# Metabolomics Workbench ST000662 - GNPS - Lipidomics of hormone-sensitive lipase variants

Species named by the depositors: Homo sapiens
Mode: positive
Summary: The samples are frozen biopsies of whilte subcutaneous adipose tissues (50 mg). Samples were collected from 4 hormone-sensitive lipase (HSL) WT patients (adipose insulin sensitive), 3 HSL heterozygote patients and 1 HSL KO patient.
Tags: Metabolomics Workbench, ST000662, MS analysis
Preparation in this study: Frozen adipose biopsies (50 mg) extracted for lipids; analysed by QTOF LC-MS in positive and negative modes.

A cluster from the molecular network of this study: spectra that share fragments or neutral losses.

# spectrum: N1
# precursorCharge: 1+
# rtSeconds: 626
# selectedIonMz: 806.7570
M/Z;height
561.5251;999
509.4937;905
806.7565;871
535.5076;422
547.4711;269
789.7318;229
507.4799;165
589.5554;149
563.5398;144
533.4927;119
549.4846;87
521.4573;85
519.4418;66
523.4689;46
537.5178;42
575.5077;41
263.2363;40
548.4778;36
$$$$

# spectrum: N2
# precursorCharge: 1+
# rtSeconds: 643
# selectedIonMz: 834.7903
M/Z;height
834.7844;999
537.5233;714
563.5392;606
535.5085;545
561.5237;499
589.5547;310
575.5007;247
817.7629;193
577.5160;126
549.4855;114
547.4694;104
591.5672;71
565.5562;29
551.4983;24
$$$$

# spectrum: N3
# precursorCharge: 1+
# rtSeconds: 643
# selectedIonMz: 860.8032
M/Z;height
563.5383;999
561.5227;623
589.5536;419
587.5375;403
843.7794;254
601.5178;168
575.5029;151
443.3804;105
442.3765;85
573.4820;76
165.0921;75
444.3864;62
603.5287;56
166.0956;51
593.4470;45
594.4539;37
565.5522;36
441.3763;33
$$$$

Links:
N2 - N1: 28.0333 (+C2H4)
N3 - N2: 26.0128 (+C2H2)

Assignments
N2: Main product ions: 537.5233 C35H69O3+, 535.5085 C35H67O3+. Tentative: TG O-50:2 (C53H100O5, [M+NH4]+). Sum composition; the individual chains are not resolved. Belongs to ether triacylglycerol.
N1: C51H100NO5+; most likely C51H96O5 as [M+NH4]+. No structure assigned. Likely class: Glycerolipids.
N3: C55H106NO5+; most likely C55H102O5 as [M+NH4]+. No structure assigned. Likely class: Glycerolipids.
